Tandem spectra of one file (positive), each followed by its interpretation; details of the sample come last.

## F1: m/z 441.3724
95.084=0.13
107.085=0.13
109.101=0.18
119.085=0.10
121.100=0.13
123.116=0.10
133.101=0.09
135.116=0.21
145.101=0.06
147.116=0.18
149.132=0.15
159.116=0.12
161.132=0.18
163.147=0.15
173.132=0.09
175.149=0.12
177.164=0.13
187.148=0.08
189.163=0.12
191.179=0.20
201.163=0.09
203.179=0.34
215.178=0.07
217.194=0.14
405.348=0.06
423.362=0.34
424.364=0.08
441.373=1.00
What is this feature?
The ion is C30H49O2+. It comes off at 14.9 min.
Assigned peaks: 95.084 C7H11+ | 107.085 C8H11+ | 109.101 C8H13+ | 119.085 C9H11+ | 123.116 C9H15+ | 135.116 C10H15+ | 145.101 C11H13+ | 147.116 C11H15+ | 159.116 C12H15+ | 163.147 C12H19+ | 173.132 C13H17+ | 175.149 C13H19+ | 177.164 C13H21+ | 187.148 C14H19+ | 189.163 C14H21+ | 191.179 C14H23+ | 201.163 C15H21+ | 203.179 C15H23+ | 215.178 C16H23+ | 217.194 C16H25+ | 405.348 C30H45+ (loss of 2 H2O) | 423.362 C30H47O+ (loss of H2O) | 441.373 precursor

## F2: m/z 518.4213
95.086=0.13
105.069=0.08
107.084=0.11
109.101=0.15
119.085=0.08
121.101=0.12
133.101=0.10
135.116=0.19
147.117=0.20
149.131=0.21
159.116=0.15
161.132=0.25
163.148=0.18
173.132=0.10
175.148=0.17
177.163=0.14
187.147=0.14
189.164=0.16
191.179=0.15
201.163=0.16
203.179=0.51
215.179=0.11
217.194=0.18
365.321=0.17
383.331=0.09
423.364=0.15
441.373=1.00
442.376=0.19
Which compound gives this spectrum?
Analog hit: a known compound | CC(=O)OC1CC(=O)C2(C)C(CCC3(C)C2CCC2C4(C)CCC(C(C)C)=C4CCC23C)C1(C)C | [M+NH4]+ | delta +18.0106 | +H2O. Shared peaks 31, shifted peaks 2. Ion formula C32H56NO4+. The scaffold is a hypothesis. It comes off at 14.9 min.
Assigned peaks: 95.086 C7H11+ | 105.069 C8H9+ | 107.084 C8H11+ | 109.101 C8H13+ | 119.085 C9H11+ | 135.116 C10H15+ | 147.117 C11H15+ | 159.116 C12H15+ | 163.148 C12H19+ | 173.132 C13H17+ | 175.148 C13H19+ | 177.163 C13H21+ | 187.147 C14H19+ | 189.164 C14H21+ | 191.179 C14H23+ | 201.163 C15H21+ | 203.179 C15H23+ | 215.179 C16H23+ | 217.194 C16H25+ | 423.364 C30H47O+ (loss of C2H9NO3) | 441.373 C30H49O2+ (loss of C2H7NO2)

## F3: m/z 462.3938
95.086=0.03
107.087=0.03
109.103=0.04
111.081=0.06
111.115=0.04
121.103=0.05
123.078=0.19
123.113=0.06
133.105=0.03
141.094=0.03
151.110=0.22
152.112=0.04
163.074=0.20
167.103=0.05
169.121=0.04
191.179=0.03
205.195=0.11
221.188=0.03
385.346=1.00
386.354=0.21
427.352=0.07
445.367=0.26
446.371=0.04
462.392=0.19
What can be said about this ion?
Ion formula probably C29H52NO3+. It comes off at 14.9 min.
Assigned peaks: 109.103 C8H13+ | 111.081 C7H11O+ | 111.115 C8H15+ | 123.078 C8H11O+ | 151.110 C10H15O+ | 163.074 C10H11O2+ | 205.195 C15H25+ | 385.346 C27H45O+ (loss of C2H7NO2) | 427.352 C29H47O2+ (loss of H2O + NH3) | 445.367 C29H49O3+ (loss of NH3) | 462.392 precursor

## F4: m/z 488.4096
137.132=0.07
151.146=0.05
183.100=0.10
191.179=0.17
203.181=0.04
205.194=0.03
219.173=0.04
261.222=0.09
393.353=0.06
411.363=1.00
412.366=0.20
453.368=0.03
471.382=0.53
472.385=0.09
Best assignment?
C31H54NO3+; most likely C31H50O3 as [M+NH4]+. No structure assigned. It comes off at 14.9 min.
Assigned peaks: 137.132 C10H17+ | 151.146 C11H19+ | 183.100 C10H15O3+ | 191.179 C14H23+ | 203.181 C15H23+ | 219.173 C15H23O+ | 261.222 C18H29O+ | 393.353 C29H45+ (loss of C2H9NO3) | 411.363 C29H47O+ (loss of C2H7NO2) | 471.382 C31H51O3+ (loss of NH3)

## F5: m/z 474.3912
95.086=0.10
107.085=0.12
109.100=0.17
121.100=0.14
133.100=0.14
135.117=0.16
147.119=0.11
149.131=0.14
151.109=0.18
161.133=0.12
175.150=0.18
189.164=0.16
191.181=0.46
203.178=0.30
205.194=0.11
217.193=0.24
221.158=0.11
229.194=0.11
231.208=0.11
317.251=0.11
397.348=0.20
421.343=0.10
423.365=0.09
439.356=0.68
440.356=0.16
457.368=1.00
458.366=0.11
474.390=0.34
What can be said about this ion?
C30H52NO3+; most likely C30H48O3 as [M+NH4]+. No structure assigned. It comes off at 15.0 min.
Assigned peaks: 95.086 C7H11+ | 107.085 C8H11+ | 109.100 C8H13+ | 135.117 C10H15+ | 175.150 C13H19+ | 189.164 C14H21+ | 191.181 C14H23+ | 203.178 C15H23+ | 205.194 C15H25+ | 217.193 C16H25+ | 229.194 C17H25+ | 231.208 C17H27+ | 397.348 C28H45O+ (loss of C2H7NO2) | 421.343 C30H45O+ (loss of 2 H2O + NH3) | 439.356 C30H47O2+ (loss of H2O + NH3) | 440.356 C29H46NO2+ (loss of CH6O) | 457.368 C30H49O3+ (loss of NH3) | 458.366 C29H48NO3+ (loss of CH4) | 474.390 precursor

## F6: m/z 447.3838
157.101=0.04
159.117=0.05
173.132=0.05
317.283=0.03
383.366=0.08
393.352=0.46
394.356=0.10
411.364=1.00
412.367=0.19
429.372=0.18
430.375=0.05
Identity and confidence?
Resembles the [M+H]+ spectrum of cholestan-6-oxo-3,5-diol (LMST01010126) (CC(C)CCCC(C)C1CCC2C3CC(=O)C4(O)CC(O)CCC4(C)C3CCC12C, m/z 419.3520); the precursor differs by +C2H4. 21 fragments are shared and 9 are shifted. That gives C29H50O3 ([M+H]+). Treat the relationship as a lead only. It comes off at 15.0 min.
Assigned peaks: 157.101 C12H13+ | 159.117 C12H15+ | 173.132 C13H17+ | 383.366 C28H47+ (loss of CH2O2 + H2O) | 393.352 C29H45+ (loss of 3 H2O) | 411.364 C29H47O+ (loss of 2 H2O) | 429.372 C29H49O2+ (loss of H2O)

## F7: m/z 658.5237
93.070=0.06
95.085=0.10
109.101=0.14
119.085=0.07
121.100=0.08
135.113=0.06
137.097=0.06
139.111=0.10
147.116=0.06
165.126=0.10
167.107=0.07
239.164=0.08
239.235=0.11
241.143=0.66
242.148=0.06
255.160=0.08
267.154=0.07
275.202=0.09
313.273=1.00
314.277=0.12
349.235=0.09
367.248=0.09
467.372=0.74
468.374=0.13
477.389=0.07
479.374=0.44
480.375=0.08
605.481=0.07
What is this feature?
C37H72NO8+; most likely C37H68O8 as [M+NH4]+. No structure assigned. It comes off at 15.1 min.
Assigned peaks: 93.070 C7H9+ | 95.085 C7H11+ | 109.101 C8H13+ | 119.085 C9H11+ | 137.097 C9H13O+ | 139.111 C9H15O+ | 147.116 C11H15+ | 165.126 C11H17O+ | 167.107 C10H15O2+ | 239.164 C14H23O3+ | 239.235 C16H31O+ | 241.143 C13H21O4+ | 255.160 C14H23O4+ | 275.202 C18H27O2+ | 313.273 C19H37O3+ | 349.235 C21H33O4+ | 467.372 C28H51O5+ | 605.481 C37H65O6+ (loss of 2 H2O + NH3)

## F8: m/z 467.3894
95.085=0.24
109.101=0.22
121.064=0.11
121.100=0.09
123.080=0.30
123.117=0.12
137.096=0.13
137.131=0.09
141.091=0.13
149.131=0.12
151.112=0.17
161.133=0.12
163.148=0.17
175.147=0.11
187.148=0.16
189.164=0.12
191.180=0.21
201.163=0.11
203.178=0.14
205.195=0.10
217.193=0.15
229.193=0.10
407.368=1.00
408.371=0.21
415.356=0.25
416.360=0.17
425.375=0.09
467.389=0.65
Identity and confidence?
The ion is C32H51O2+. It comes off at 15.1 min.
Assigned peaks: 95.085 C7H11+ | 109.101 C8H13+ | 121.064 C8H9O+ | 123.080 C8H11O+ | 123.117 C9H15+ | 137.096 C9H13O+ | 137.131 C10H17+ | 141.091 C8H13O2+ | 151.112 C10H15O+ | 163.148 C12H19+ | 175.147 C13H19+ | 187.148 C14H19+ | 189.164 C14H21+ | 191.180 C14H23+ | 201.163 C15H21+ | 203.178 C15H23+ | 205.195 C15H25+ | 217.193 C16H25+ | 229.193 C17H25+ | 407.368 C30H47+ (loss of C2H4O2) | 415.356 C28H47O2+ (loss of C4H4) | 425.375 C30H49O+ (loss of C2H2O) | 467.389 precursor

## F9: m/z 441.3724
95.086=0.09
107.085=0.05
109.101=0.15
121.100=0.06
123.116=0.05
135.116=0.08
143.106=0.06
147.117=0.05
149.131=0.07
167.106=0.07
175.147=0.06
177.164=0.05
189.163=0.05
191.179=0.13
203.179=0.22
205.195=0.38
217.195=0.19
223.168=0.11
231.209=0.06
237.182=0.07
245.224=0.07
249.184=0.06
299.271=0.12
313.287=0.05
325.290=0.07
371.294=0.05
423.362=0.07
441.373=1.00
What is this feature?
The ion is C30H49O2+. It comes off at 15.2 min.
Assigned peaks: 95.086 C7H11+ | 107.085 C8H11+ | 109.101 C8H13+ | 123.116 C9H15+ | 135.116 C10H15+ | 143.106 C8H15O2+ | 147.117 C11H15+ | 167.106 C10H15O2+ | 175.147 C13H19+ | 177.164 C13H21+ | 189.163 C14H21+ | 191.179 C14H23+ | 203.179 C15H23+ | 205.195 C15H25+ | 217.195 C16H25+ | 223.168 C14H23O2+ | 231.209 C17H27+ | 237.182 C15H25O2+ | 245.224 C18H29+ | 249.184 C16H25O2+ | 299.271 C22H35+ | 313.287 C23H37+ | 325.290 C24H37+ | 371.294 C25H39O2+ (loss of C5H10) | 423.362 C30H47O+ (loss of H2O) | 441.373 precursor

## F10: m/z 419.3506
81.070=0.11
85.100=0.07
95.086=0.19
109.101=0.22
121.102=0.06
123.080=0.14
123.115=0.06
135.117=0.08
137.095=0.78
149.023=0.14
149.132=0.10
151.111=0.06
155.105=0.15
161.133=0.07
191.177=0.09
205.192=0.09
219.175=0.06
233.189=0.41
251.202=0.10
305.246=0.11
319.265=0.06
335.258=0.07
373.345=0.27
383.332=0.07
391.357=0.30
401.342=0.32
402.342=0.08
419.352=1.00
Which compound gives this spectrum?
Ion formula probably C27H47O3+. Another ion of the same compound would help confirm this. It comes off at 15.2 min.
Assigned peaks: 81.070 C6H9+ | 85.100 C6H13+ | 95.086 C7H11+ | 109.101 C8H13+ | 123.080 C8H11O+ | 123.115 C9H15+ | 135.117 C10H15+ | 137.095 C9H13O+ | 151.111 C10H15O+ | 155.105 C9H15O2+ | 191.177 C14H23+ | 219.175 C15H23O+ | 233.189 C16H25O+ | 251.202 C16H27O2+ | 305.246 C20H33O2+ | 319.265 C21H35O2+ | 335.258 C21H35O3+ (loss of C6H12) | 373.345 C26H45O+ (loss of CH2O2) | 383.332 C27H43O+ (loss of 2 H2O) | 391.357 C26H47O2+ (loss of CO) | 401.342 C27H45O2+ (loss of H2O) | 419.352 precursor

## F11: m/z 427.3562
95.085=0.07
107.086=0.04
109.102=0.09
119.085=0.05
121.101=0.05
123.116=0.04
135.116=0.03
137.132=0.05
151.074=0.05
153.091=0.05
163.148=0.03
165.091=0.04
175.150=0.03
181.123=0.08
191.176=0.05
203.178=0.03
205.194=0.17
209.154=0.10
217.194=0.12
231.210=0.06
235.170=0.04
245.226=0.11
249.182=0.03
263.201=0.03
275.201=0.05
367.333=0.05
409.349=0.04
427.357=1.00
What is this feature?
The ion is C29H47O2+. It comes off at 15.2 min.
Assigned peaks: 95.085 C7H11+ | 107.086 C8H11+ | 109.102 C8H13+ | 119.085 C9H11+ | 123.116 C9H15+ | 135.116 C10H15+ | 137.132 C10H17+ | 151.074 C9H11O2+ | 153.091 C9H13O2+ | 163.148 C12H19+ | 165.091 C10H13O2+ | 181.123 C11H17O2+ | 203.178 C15H23+ | 205.194 C15H25+ | 209.154 C13H21O2+ | 217.194 C16H25+ | 231.210 C17H27+ | 235.170 C15H23O2+ | 245.226 C18H29+ | 249.182 C16H25O2+ | 263.201 C17H27O2+ | 275.201 C18H27O2+ | 367.333 C27H43+ (loss of C2H4O2) | 409.349 C29H45O+ (loss of H2O) | 427.357 precursor

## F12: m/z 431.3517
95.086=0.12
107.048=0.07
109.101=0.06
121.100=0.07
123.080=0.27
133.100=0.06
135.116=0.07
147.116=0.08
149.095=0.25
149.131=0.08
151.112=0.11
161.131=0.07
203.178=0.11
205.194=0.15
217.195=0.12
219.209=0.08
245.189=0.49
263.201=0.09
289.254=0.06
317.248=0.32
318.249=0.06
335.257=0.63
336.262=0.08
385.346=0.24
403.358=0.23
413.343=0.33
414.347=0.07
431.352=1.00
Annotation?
The ion is C28H47O3+. It comes off at 15.2 min.
Assigned peaks: 95.086 C7H11+ | 107.048 C7H7O+ | 109.101 C8H13+ | 123.080 C8H11O+ | 135.116 C10H15+ | 147.116 C11H15+ | 149.095 C10H13O+ | 151.112 C10H15O+ | 203.178 C15H23+ | 205.194 C15H25+ | 217.195 C16H25+ | 219.209 C16H27+ | 245.189 C17H25O+ | 263.201 C17H27O2+ | 289.254 C20H33O+ | 317.248 C21H33O2+ | 335.257 C21H35O3+ (loss of C7H12) | 385.346 C27H45O+ (loss of CH2O2) | 403.358 C27H47O2+ (loss of CO) | 413.343 C28H45O2+ (loss of H2O) | 431.352 precursor

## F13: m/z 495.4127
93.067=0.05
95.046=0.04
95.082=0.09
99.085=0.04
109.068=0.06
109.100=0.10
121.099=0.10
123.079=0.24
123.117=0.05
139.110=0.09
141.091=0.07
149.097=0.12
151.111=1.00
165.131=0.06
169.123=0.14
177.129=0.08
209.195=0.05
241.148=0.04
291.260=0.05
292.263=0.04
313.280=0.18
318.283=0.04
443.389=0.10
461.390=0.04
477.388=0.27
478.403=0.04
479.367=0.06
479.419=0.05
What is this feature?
No annotation. It comes off at 15.3 min.

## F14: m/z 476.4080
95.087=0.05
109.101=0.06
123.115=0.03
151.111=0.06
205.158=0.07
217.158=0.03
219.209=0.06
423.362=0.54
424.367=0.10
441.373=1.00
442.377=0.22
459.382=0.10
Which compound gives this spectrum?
C30H54NO3+; most likely C30H50O3 as [M+NH4]+. No structure assigned. It comes off at 15.3 min.
Assigned peaks: 95.087 C7H11+ | 109.101 C8H13+ | 151.111 C10H15O+ | 205.158 C14H21O+ | 219.209 C16H27+ | 423.362 C30H47O+ (loss of 2 H2O + NH3) | 441.373 C30H49O2+ (loss of H2O + NH3) | 459.382 C30H51O3+ (loss of NH3)

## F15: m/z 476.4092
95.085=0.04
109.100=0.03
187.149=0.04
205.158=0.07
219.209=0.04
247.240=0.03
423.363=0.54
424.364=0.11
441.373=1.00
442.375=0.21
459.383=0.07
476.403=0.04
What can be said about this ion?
C30H54NO3+; most likely C30H50O3 as [M+NH4]+. No structure assigned. It comes off at 15.3 min.
Assigned peaks: 187.149 C14H19+ | 205.158 C14H21O+ | 423.363 C30H47O+ (loss of 2 H2O + NH3) | 441.373 C30H49O2+ (loss of H2O + NH3) | 459.383 C30H51O3+ (loss of NH3)

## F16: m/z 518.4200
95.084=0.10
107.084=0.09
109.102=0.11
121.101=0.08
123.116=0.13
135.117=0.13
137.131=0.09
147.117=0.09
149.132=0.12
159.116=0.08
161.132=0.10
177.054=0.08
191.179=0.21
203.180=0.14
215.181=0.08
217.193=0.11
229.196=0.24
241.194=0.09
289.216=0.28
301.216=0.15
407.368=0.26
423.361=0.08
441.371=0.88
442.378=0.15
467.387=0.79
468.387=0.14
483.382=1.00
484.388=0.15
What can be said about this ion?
C32H56NO4+; most likely C32H52O4 as [M+NH4]+. No structure assigned. It comes off at 15.4 min.
Assigned peaks: 95.084 C7H11+ | 107.084 C8H11+ | 109.102 C8H13+ | 123.116 C9H15+ | 135.117 C10H15+ | 137.131 C10H17+ | 147.117 C11H15+ | 159.116 C12H15+ | 177.054 C10H9O3+ | 191.179 C14H23+ | 203.180 C15H23+ | 215.181 C16H23+ | 217.193 C16H25+ | 229.196 C17H25+ | 241.194 C18H25+ | 289.216 C19H29O2+ | 301.216 C20H29O2+ | 407.368 C30H47+ | 423.361 C30H47O+ (loss of C2H9NO3) | 441.371 C30H49O2+ (loss of C2H7NO2) | 468.387 C31H50NO2+ (loss of CH6O2) | 483.382 C32H51O3+ (loss of H2O + NH3)

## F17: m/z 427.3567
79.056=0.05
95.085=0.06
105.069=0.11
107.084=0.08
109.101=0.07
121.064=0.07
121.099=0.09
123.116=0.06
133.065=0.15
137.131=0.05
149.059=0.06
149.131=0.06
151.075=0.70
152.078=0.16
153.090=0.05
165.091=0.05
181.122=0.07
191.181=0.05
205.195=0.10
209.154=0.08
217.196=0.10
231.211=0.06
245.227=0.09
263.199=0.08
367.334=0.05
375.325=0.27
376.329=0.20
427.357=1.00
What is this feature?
Ion formula probably C29H47O2+. It comes off at 15.4 min.
Assigned peaks: 79.056 C6H7+ | 95.085 C7H11+ | 105.069 C8H9+ | 107.084 C8H11+ | 109.101 C8H13+ | 121.064 C8H9O+ | 123.116 C9H15+ | 133.065 C9H9O+ | 137.131 C10H17+ | 149.059 C9H9O2+ | 151.075 C9H11O2+ | 153.090 C9H13O2+ | 165.091 C10H13O2+ | 181.122 C11H17O2+ | 191.181 C14H23+ | 205.195 C15H25+ | 209.154 C13H21O2+ | 217.196 C16H25+ | 231.211 C17H27+ | 245.227 C18H29+ | 263.199 C17H27O2+ | 367.334 C27H43+ (loss of C2H4O2) | 375.325 C25H43O2+ (loss of C4H4) | 427.357 precursor

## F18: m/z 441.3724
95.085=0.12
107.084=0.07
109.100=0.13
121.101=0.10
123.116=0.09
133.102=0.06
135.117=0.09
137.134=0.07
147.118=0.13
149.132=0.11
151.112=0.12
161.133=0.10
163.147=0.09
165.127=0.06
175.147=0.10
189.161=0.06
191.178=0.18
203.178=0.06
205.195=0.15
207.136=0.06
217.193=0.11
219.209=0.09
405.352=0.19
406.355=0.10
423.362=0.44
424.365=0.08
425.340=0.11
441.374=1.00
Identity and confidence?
The ion is C30H49O2+. It comes off at 15.4 min.
Assigned peaks: 95.085 C7H11+ | 107.084 C8H11+ | 109.100 C8H13+ | 123.116 C9H15+ | 135.117 C10H15+ | 147.118 C11H15+ | 151.112 C10H15O+ | 163.147 C12H19+ | 165.127 C11H17O+ | 175.147 C13H19+ | 189.161 C14H21+ | 191.178 C14H23+ | 203.178 C15H23+ | 205.195 C15H25+ | 207.136 C13H19O2+ | 217.193 C16H25+ | 219.209 C16H27+ | 405.352 C30H45+ (loss of 2 H2O) | 423.362 C30H47O+ (loss of H2O) | 425.340 C29H45O2+ (loss of CH4) | 441.374 precursor

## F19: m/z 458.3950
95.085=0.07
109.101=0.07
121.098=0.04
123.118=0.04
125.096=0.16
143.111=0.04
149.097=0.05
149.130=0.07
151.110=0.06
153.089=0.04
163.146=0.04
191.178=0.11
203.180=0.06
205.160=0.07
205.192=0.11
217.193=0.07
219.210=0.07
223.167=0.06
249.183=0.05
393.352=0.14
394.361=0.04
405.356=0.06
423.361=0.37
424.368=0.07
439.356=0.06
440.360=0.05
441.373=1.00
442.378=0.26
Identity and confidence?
C30H52NO2+; most likely C30H48O2 as [M+NH4]+. No structure assigned. It comes off at 15.4 min.
Assigned peaks: 95.085 C7H11+ | 109.101 C8H13+ | 123.118 C9H15+ | 125.096 C8H13O+ | 149.097 C10H13O+ | 151.110 C10H15O+ | 153.089 C9H13O2+ | 163.146 C12H19+ | 191.178 C14H23+ | 203.180 C15H23+ | 205.160 C14H21O+ | 205.192 C15H25+ | 217.193 C16H25+ | 219.210 C16H27+ | 223.167 C14H23O2+ | 249.183 C16H25O2+ | 393.352 C29H45+ (loss of CH7NO2) | 423.361 C30H47O+ (loss of H2O + NH3) | 441.373 C30H49O2+ (loss of NH3)
Chance of each structure for C30H48O2 [M+NH4]+: Roburic acid, C=C(C)C1CCC2(C)C(CC=C3C4C(C)C(C)CCC4(C)CCC32C)C1(C)CCC(=O)O: 0.05 | CC1CCC2(C)CCC3(C)C(=CCC4C5(C)CCC(=O)OC(C)(C)C5CCC43C)C2C1C: 0.05 | something else: 0.90

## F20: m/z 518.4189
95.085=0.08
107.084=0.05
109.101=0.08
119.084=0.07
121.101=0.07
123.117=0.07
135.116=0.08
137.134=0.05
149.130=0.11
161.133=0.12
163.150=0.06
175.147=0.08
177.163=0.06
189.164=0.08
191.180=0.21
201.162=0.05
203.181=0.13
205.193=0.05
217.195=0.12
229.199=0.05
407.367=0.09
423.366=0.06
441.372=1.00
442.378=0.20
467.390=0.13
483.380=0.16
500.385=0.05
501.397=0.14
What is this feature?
The ion is C32H56NO4+. It comes off at 15.5 min.
Assigned peaks: 95.085 C7H11+ | 107.084 C8H11+ | 109.101 C8H13+ | 119.084 C9H11+ | 123.117 C9H15+ | 135.116 C10H15+ | 175.147 C13H19+ | 177.163 C13H21+ | 189.164 C14H21+ | 191.180 C14H23+ | 201.162 C15H21+ | 203.181 C15H23+ | 205.193 C15H25+ | 217.195 C16H25+ | 407.367 C30H47+ | 423.366 C30H47O+ (loss of C2H9NO3) | 441.372 C30H49O2+ (loss of C2H7NO2) | 483.380 C32H51O3+ (loss of H2O + NH3) | 501.397 C32H53O4+ (loss of NH3)

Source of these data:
Sample origin: Euphorbia milii
Mass spectrometer: Maxis II q-TOF
Preparation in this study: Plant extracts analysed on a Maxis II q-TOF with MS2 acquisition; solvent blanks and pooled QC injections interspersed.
Dataset: Various plant parts
MassIVE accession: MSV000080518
